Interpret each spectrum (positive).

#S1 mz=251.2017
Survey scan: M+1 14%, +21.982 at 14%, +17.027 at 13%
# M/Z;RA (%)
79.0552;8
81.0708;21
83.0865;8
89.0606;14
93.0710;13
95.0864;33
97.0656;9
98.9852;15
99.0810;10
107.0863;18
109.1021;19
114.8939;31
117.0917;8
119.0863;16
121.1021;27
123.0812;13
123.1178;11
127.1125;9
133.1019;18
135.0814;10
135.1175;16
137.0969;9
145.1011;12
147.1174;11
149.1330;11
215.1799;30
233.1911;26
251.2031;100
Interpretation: Composition C16H27O2+; not identified further. RT = 74 s Energy setting: 25.
Peak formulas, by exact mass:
- 79.0552 C6H7+ (loss of C10H20O2)
- 81.0708 C6H9+ (loss of C10H18O2)
- 83.0865 C6H11+ (loss of C10H16O2)
- 93.0710 C7H9+ (loss of C9H18O2)
- 95.0864 C7H11+ (loss of C9H16O2)
- 97.0656 C6H9O+ (loss of C10H18O)
- 99.0810 C6H11O+ (loss of C10H16O)
- 107.0863 C8H11+ (loss of C8H16O2)
- 109.1021 C8H13+ (loss of C8H14O2)
- 117.0917 C6H13O2+ (loss of C10H14)
- 119.0863 C9H11+ (loss of C7H16O2)
- 121.1021 C9H13+ (loss of C7H14O2)
- 123.0812 C8H11O+ (loss of C8H16O)
- 123.1178 C9H15+ (loss of C7H12O2)
- 127.1125 C8H15O+ (loss of C8H12O)
- 133.1019 C10H13+ (loss of C6H14O2)
- 135.0814 C9H11O+ (loss of C7H16O)
- 135.1175 C10H15+ (loss of C6H12O2)
- 137.0969 C9H13O+ (loss of C7H14O)
- 147.1174 C11H15+ (loss of C5H12O2)
- 149.1330 C11H17+ (loss of C5H10O2)
- 233.1911 C16H25O+ (loss of H2O)
- 251.2031 C16H27O2+ precursor

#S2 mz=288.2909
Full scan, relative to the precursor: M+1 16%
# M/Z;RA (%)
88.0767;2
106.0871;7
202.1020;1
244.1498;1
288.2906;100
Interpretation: Composition C17H38NO2+; not identified further. RT = 74 s Energy setting: 25.
Chance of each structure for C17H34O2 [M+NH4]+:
- FA 17:0, CCCCCCCCCCCCCCCCC(=O)O (30%)
- Methyl hexadecanoate, CCCCCCCCCCCCCCCC(=O)OC (20%)
- something else (50%)
Peak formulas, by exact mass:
- 88.0767 C4H10NO+
- 106.0871 C4H12NO2+ (loss of C13H26)
- 288.2906 C17H38NO2+ precursor

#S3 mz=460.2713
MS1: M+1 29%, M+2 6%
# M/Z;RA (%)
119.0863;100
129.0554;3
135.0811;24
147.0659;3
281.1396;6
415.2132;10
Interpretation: No annotation. RT = 76 s Energy setting: 25.

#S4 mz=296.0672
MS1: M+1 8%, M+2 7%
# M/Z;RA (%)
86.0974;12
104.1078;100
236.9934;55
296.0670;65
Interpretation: Glycero-3-phosphocholine, C[N+](C)(C)CCOP(=O)([O-])OCC(O)CO; C8H20NO6P, [M+K]+. No standard was run. RT = 77 s Energy setting: 25.
Chance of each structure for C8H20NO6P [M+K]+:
- Glycero-3-phosphocholine, C[N+](C)(C)CCOP(=O)([O-])OCC(O)CO (95%)
- something else (5%)
Peak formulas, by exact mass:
- 86.0974 C5H12N+
- 104.1078 C5H14NO+ choline
- 296.0670 C8H20KNO6P+ precursor

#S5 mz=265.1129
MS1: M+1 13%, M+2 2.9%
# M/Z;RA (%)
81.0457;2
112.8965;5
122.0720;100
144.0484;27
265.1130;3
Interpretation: Composition C12H17N4OS+; not identified further. RT = 78 s Energy setting: 25.
Peak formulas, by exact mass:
- 122.0720 C6H8N3+ (loss of C6H9NOS)
- 144.0484 C6H10NOS+ (loss of C6H7N3)
- 265.1130 C12H17N4OS+ precursor

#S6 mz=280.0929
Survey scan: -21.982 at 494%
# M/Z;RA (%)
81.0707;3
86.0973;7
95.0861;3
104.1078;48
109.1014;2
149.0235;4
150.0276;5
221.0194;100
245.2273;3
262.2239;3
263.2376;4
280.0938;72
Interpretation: Glycero-3-phosphocholine, C[N+](C)(C)CCOP(=O)([O-])OCC(O)CO; C8H20NO6P, [M+Na]+. No standard was run. RT = 79 s Energy setting: 25.
Chance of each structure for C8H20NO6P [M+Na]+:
- Glycero-3-phosphocholine, C[N+](C)(C)CCOP(=O)([O-])OCC(O)CO (95%)
- something else (5%)
Peak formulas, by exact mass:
- 86.0973 C5H12N+ (loss of C3H8NaO6P)
- 104.1078 C5H14NO+ choline
- 221.0194 C5H11NaO6P+ (piece *CCOP(=O)([O-])OCC(O)CO)
- 280.0938 C8H20NNaO6P+ precursor

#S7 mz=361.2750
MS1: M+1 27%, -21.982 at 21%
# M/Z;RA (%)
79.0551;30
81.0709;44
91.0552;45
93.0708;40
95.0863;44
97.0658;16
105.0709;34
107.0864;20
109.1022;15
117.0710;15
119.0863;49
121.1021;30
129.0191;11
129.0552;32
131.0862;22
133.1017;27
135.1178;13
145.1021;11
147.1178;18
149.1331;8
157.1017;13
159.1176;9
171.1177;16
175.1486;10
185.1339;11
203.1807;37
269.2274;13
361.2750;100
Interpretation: Composition C23H37O3+; not identified further. RT = 80 s Energy setting: 25.
Peak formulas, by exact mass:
- 79.0551 C6H7+
- 81.0709 C6H9+
- 91.0552 C7H7+
- 93.0708 C7H9+
- 95.0863 C7H11+
- 97.0658 C6H9O+
- 105.0709 C8H9+
- 107.0864 C8H11+
- 109.1022 C8H13+
- 117.0710 C9H9+
- 119.0863 C9H11+
- 121.1021 C9H13+
- 129.0552 C6H9O3+
- 131.0862 C10H11+
- 133.1017 C10H13+
- 135.1178 C10H15+
- 145.1021 C11H13+
- 147.1178 C11H15+
- 149.1331 C11H17+
- 157.1017 C12H13+
- 159.1176 C12H15+
- 171.1177 C13H15+ (loss of C10H22O3)
- 175.1486 C13H19+ (loss of C10H18O3)
- 185.1339 C14H17+ (loss of C9H20O3)
- 203.1807 C15H23+ (loss of C8H14O3)
- 361.2750 C23H37O3+ precursor

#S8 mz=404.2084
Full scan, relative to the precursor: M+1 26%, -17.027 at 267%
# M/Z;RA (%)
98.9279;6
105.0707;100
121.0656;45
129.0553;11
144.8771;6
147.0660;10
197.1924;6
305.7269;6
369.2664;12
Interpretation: C22H30NO6+; most likely C22H26O6 as [M+NH4]+. No structure assigned. RT = 81 s Energy setting: 25.
Chance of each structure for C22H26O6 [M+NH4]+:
- Cc1ccc(C2OC3COC(c4ccc(C)cc4)OC3C(C(O)CO)O2)cc1 (47%)
- Cc1ccc(C2OCC(C(O)C(O)C3COC(c4ccc(C)cc4)O3)O2)cc1 (9%)
- Cc1ccccc1C1OC2COC(c3ccccc3C)OC2C(C(O)CO)O1 (4%)
- Cc1ccc(C2OCC(C3OC(c4ccc(C)cc4)OC3C(O)CO)O2)cc1 (3%)
- something else (37%)
Peak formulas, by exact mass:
- 105.0707 C8H9+
- 121.0656 C8H9O+
- 129.0553 C6H9O3+
- 147.0660 C6H11O4+
- 197.1924 C13H25O+

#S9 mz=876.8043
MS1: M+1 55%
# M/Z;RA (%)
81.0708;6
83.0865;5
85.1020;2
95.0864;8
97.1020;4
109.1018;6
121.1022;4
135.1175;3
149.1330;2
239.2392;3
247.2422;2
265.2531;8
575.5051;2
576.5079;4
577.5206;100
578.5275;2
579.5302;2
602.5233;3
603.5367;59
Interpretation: Level 3: TG 52:2 | C55H102O6 | [M+NH4]+. RT = 81 s Energy setting: 25.
Peak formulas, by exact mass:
- 81.0708 C6H9+
- 83.0865 C6H11+
- 95.0864 C7H11+
- 97.1020 C7H13+
- 109.1018 C8H13+

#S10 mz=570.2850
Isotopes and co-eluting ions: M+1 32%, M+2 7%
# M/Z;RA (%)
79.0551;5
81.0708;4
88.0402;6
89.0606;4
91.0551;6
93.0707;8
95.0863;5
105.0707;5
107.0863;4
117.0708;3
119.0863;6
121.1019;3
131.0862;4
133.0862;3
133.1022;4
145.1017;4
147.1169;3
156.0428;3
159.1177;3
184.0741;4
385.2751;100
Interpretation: [M+H]+ of C28H44NO9P. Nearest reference: LPS 22:6; the fit is partial. RT = 81 s Energy setting: 25.
Peak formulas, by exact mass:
- 91.0551 C7H7+
- 93.0707 C7H9+
- 95.0863 C7H11+
- 105.0707 C8H9+
- 107.0863 C8H11+
- 117.0708 C9H9+
- 119.0863 C9H11+
- 121.1019 C9H13+
- 131.0862 C10H11+
- 133.1022 C10H13+
- 145.1017 C11H13+
- 159.1177 C12H15+

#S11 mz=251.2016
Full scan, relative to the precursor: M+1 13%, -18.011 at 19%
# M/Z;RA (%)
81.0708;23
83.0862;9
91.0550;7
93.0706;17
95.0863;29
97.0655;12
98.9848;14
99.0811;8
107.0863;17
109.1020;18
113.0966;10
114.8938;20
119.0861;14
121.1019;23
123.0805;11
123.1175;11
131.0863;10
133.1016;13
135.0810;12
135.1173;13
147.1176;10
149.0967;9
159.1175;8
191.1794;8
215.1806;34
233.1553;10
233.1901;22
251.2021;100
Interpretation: Composition C16H27O2+; not identified further. RT = 82 s Energy setting: 25.
Peak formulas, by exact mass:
- 81.0708 C6H9+ (loss of C10H18O2)
- 83.0862 C6H11+ (loss of C10H16O2)
- 91.0550 C7H7+ (loss of C9H20O2)
- 93.0706 C7H9+ (loss of C9H18O2)
- 95.0863 C7H11+ (loss of C9H16O2)
- 97.0655 C6H9O+ (loss of C10H18O)
- 99.0811 C6H11O+ (loss of C10H16O)
- 107.0863 C8H11+ (loss of C8H16O2)
- 109.1020 C8H13+ (loss of C8H14O2)
- 113.0966 C7H13O+ (loss of C9H14O)
- 119.0861 C9H11+ (loss of C7H16O2)
- 121.1019 C9H13+ (loss of C7H14O2)
- 123.0805 C8H11O+ (loss of C8H16O)
- 123.1175 C9H15+ (loss of C7H12O2)
- 131.0863 C10H11+ (loss of C6H16O2)
- 133.1016 C10H13+ (loss of C6H14O2)
- 135.0810 C9H11O+ (loss of C7H16O)
- 135.1173 C10H15+ (loss of C6H12O2)
- 147.1176 C11H15+ (loss of C5H12O2)
- 149.0967 C10H13O+ (loss of C6H14O)
- 215.1806 C16H23+ (loss of 2 H2O)
- 251.2021 C16H27O2+ precursor

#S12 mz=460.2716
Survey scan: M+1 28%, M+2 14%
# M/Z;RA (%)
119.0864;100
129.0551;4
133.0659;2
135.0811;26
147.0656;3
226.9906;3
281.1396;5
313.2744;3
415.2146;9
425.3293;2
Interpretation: No annotation. RT = 83 s Energy setting: 25.

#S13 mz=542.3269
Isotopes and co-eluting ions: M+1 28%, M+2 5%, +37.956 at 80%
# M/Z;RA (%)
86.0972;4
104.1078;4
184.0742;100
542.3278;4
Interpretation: Fragments are those of a lysophosphatidylcholine. Mass fits LPC 20:5, C28H48NO7P, as [M+H]+. Double-bond position and branching are not determined. RT = 83 s Energy setting: 25.
Peak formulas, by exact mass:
- 86.0972 C5H12N+
- 184.0742 C5H15NO4P+
- 542.3278 C28H49NO7P+ precursor

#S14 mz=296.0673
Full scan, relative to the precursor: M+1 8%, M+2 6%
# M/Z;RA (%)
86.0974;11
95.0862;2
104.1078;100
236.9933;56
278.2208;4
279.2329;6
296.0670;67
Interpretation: Glycero-3-phosphocholine, C[N+](C)(C)CCOP(=O)([O-])OCC(O)CO; C8H20NO6P, [M+K]+. No standard was run. Likely class: Glycerophospholipids. RT = 84 s Energy setting: 25.
Chance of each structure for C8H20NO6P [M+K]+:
- Glycero-3-phosphocholine, C[N+](C)(C)CCOP(=O)([O-])OCC(O)CO (95%)
- something else (5%)
Peak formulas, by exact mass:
- 86.0974 C5H12N+
- 104.1078 C5H14NO+ choline
- 296.0670 C8H20KNO6P+ precursor

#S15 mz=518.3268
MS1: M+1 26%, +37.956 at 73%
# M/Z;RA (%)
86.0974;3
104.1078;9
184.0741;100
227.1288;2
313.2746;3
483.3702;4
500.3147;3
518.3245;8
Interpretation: Fragments are those of a lysophosphatidylcholine. Mass fits LPC 18:3, C26H48NO7P, as [M+H]+. The chain is known only by its carbons and double bonds. RT = 85 s Energy setting: 25.
Peak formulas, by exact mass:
- 104.1078 C5H14NO+
- 184.0741 C5H15NO4P+
- 518.3245 C26H49NO7P+ precursor

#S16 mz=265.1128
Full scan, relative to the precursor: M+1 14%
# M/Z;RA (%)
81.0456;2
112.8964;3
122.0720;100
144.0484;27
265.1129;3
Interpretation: Composition C12H17N4OS+; not identified further. RT = 85 s Energy setting: 25.
Peak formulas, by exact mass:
- 122.0720 C6H8N3+ (loss of C6H9NOS)
- 144.0484 C6H10NOS+ (loss of C6H7N3)
- 265.1129 C12H17N4OS+ precursor

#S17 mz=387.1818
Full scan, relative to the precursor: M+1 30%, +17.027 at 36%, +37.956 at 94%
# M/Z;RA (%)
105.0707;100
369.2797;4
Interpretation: Composition C22H27O6+; not identified further. RT = 85 s Energy setting: 25.
Peak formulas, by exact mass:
- 105.0707 C8H9+

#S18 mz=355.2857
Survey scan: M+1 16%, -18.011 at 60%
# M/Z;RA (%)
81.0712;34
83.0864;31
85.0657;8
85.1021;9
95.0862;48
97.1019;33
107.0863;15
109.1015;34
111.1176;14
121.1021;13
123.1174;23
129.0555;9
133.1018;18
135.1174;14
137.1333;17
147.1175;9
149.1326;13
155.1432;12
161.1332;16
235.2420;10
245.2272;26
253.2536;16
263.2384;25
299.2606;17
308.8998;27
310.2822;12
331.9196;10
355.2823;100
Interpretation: [M+H]+ of C21H38O4. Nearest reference: MG 18:2; the fit is partial. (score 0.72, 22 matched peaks). RT = 86 s Energy setting: 25.
Peak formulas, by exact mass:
- 81.0712 C6H9+
- 83.0864 C6H11+
- 85.1021 C6H13+
- 95.0862 C7H11+
- 97.1019 C7H13+
- 107.0863 C8H11+
- 109.1015 C8H13+
- 111.1176 C8H15+
- 121.1021 C9H13+
- 123.1174 C9H15+
- 133.1018 C10H13+
- 135.1174 C10H15+
- 137.1333 C10H17+
- 147.1175 C11H15+
- 161.1332 C12H17+ (loss of C9H22O4)
- 263.2384 C18H31O+ (loss of C3H8O3)

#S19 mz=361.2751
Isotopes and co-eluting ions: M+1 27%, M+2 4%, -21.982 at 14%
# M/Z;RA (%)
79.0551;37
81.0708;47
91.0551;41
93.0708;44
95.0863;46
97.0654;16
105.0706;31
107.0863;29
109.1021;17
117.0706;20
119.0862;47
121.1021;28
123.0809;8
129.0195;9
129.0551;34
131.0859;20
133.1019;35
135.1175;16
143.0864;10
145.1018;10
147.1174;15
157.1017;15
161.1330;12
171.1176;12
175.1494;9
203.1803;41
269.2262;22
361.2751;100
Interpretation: Composition C23H37O3+; not identified further. RT = 86 s Energy setting: 25.
Peak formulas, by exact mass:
- 79.0551 C6H7+
- 81.0708 C6H9+
- 91.0551 C7H7+
- 93.0708 C7H9+
- 95.0863 C7H11+
- 97.0654 C6H9O+
- 105.0706 C8H9+
- 107.0863 C8H11+
- 109.1021 C8H13+
- 117.0706 C9H9+
- 119.0862 C9H11+
- 121.1021 C9H13+
- 123.0809 C8H11O+
- 129.0551 C6H9O3+
- 131.0859 C10H11+
- 133.1019 C10H13+
- 135.1175 C10H15+
- 143.0864 C11H11+
- 145.1018 C11H13+
- 147.1174 C11H15+
- 157.1017 C12H13+
- 161.1330 C12H17+
- 171.1176 C13H15+ (loss of C10H22O3)
- 175.1494 C13H19+ (loss of C10H18O3)
- 203.1803 C15H23+ (loss of C8H14O3)
- 361.2751 C23H37O3+ precursor

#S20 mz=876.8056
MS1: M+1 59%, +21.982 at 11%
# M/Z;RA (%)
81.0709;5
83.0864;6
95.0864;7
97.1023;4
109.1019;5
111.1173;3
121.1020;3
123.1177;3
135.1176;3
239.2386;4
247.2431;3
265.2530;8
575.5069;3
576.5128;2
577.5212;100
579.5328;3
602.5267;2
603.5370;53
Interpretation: Lipid: TG 52:2 (C55H102O6, [M+NH4]+). RT = 88 s Energy setting: 25.
Peak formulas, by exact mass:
- 81.0709 C6H9+
- 83.0864 C6H11+
- 95.0864 C7H11+
- 109.1019 C8H13+

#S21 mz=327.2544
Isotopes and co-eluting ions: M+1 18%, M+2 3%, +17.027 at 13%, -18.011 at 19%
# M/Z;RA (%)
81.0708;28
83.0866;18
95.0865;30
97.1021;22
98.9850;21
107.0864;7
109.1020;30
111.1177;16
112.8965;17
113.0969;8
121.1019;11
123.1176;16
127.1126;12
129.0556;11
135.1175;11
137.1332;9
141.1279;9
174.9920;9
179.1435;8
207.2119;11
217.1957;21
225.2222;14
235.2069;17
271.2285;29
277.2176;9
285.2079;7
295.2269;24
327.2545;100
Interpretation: Composition C19H35O4+; not identified further. RT = 89 s Energy setting: 25.
Peak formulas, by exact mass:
- 81.0708 C6H9+
- 83.0866 C6H11+
- 95.0865 C7H11+
- 97.1021 C7H13+
- 107.0864 C8H11+
- 109.1020 C8H13+
- 111.1177 C8H15+
- 113.0969 C7H13O+
- 121.1019 C9H13+
- 123.1176 C9H15+
- 127.1126 C8H15O+
- 129.0556 C6H9O3+ (loss of C13H26O)
- 135.1175 C10H15+ (loss of C9H20O4)
- 137.1332 C10H17+ (loss of C9H18O4)
- 141.1279 C9H17O+ (loss of C10H18O3)
- 207.2119 C15H27+ (loss of C4H8O4)
- 235.2069 C16H27O+ (loss of C3H8O3)
- 271.2285 C16H31O3+ (loss of C3H4O)
- 277.2176 C18H29O2+ (loss of CH6O2)
- 285.2079 C16H29O4+ (loss of C3H6)
- 327.2545 C19H35O4+ precursor

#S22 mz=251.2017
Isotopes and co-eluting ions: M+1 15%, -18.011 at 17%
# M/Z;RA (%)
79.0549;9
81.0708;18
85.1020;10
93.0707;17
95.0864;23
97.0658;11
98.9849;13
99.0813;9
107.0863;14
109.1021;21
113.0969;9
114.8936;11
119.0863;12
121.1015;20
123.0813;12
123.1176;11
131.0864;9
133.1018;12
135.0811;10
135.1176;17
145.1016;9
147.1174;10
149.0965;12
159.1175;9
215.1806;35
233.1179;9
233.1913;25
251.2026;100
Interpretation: Composition C16H27O2+; not identified further. RT = 90 s Energy setting: 25.
Peak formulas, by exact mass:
- 79.0549 C6H7+ (loss of C10H20O2)
- 81.0708 C6H9+ (loss of C10H18O2)
- 85.1020 C6H13+ (loss of C10H14O2)
- 93.0707 C7H9+ (loss of C9H18O2)
- 95.0864 C7H11+ (loss of C9H16O2)
- 97.0658 C6H9O+ (loss of C10H18O)
- 99.0813 C6H11O+ (loss of C10H16O)
- 107.0863 C8H11+ (loss of C8H16O2)
- 109.1021 C8H13+ (loss of C8H14O2)
- 113.0969 C7H13O+ (loss of C9H14O)
- 119.0863 C9H11+ (loss of C7H16O2)
- 121.1015 C9H13+ (loss of C7H14O2)
- 123.0813 C8H11O+ (loss of C8H16O)
- 123.1176 C9H15+ (loss of C7H12O2)
- 131.0864 C10H11+ (loss of C6H16O2)
- 133.1018 C10H13+ (loss of C6H14O2)
- 135.0811 C9H11O+ (loss of C7H16O)
- 135.1176 C10H15+ (loss of C6H12O2)
- 147.1174 C11H15+ (loss of C5H12O2)
- 149.0965 C10H13O+ (loss of C6H14O)
- 215.1806 C16H23+ (loss of 2 H2O)
- 233.1913 C16H25O+ (loss of H2O)
- 251.2026 C16H27O2+ precursor

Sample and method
Organism or sample type: Mus musculus
Acquired on: Thermo Q Exactive Plus Orbitrap
Sample: material: liver; time: 16 weeks; treatment: normal diet; method: positive mode, reversed phase C18; genotype: wild type; chromatography: Reversed phase; ACQUITY UPLC CSH C18 (100 x 2.1mm,1.7um)
Dataset: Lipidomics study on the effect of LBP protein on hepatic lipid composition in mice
